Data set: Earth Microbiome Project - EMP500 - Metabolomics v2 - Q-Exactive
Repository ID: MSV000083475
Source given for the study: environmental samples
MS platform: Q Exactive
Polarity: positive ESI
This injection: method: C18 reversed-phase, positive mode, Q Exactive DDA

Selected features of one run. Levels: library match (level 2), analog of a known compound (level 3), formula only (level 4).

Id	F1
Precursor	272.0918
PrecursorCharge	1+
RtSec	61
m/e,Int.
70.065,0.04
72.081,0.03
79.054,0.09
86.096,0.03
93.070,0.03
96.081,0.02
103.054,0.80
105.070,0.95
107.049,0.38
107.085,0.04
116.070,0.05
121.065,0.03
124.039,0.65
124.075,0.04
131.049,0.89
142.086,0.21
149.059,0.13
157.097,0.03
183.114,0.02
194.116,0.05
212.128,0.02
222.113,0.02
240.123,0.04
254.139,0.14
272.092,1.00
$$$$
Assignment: Likely formula C15H14NO4 ([M]+, ion C15H14NO4+). Estimated probability 0.84.
Peaks:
  70.065 C4H8N+
  79.054 C6H7+
  103.054 C8H7+
  105.070 C8H9+
  107.049 C7H7O+
  124.039 C6H6NO2+
  124.075 C7H10NO+
  131.049 C9H7O+
  149.059 C9H9O2+
  272.092 C15H14NO4+ (precursor)
Chance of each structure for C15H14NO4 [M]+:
  O=C(O)c1ccc[n+](C(Cc2ccccc2)C(=O)O)c1 (in silico), p=0.14
  O=C(O)c1cc[n+](C(Cc2ccccc2)C(=O)O)cc1 (in silico), p=0.07
  none of these, p=0.79

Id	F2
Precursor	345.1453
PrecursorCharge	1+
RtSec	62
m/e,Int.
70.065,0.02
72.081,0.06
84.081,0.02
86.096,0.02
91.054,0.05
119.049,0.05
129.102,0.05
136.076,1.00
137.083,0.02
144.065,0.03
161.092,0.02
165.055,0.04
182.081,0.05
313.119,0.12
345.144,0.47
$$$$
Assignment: [M+H]+ of C18H20N2O5. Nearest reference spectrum Tyr-Tyr, NC(Cc1ccc(O)cc1)C(O)=NC(Cc1ccc(O)cc1)C(=O)O; the fit is partial, so an isomer is as likely.
Peaks:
  91.054 C7H7+
  119.049 C8H7O+
  136.076 C8H10NO+
  165.055 C9H9O3+
  182.081 C9H12NO3+
  345.144 C18H21N2O5+ (precursor)

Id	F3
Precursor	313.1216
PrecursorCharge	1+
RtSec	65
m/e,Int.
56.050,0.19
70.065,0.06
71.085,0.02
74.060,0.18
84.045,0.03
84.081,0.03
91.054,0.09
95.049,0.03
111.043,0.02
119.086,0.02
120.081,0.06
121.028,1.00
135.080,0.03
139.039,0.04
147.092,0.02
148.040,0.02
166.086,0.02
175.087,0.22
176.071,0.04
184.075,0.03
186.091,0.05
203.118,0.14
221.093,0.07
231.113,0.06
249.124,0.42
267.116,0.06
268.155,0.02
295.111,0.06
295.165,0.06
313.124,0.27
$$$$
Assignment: Likely formula C14H20N2O4S ([M+H]+, ion C14H21N2O4S+). Likely class: Carboxylic acids and derivatives. Estimated probability 0.92.
Peaks:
  56.050 C3H6N+
  70.065 C4H8N+
  74.060 C3H8NO+
  91.054 C7H7+
  120.081 C8H10N+
  121.028 C7H5O2+
  139.039 C7H7O3+
  175.087 C10H11N2O+
  186.091 C12H12NO+
  203.118 C12H15N2O+
  221.093 C11H13N2O3+ (C3H8OS lost)
  231.113 C13H15N2O2+ (CH6O2S lost)
  249.124 C13H17N2O3+ (CH4OS lost)
  267.116 C13H19N2O2S+ (CH2O2 lost)
  295.111 C14H19N2O3S+ (H2O lost)
  313.124 C14H21N2O4S+ (precursor)
Chance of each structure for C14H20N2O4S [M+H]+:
  CS(=O)CCC(N)C(=O)NC(Cc1ccccc1)C(=O)O (in silico), p=0.22
  none of these, p=0.78
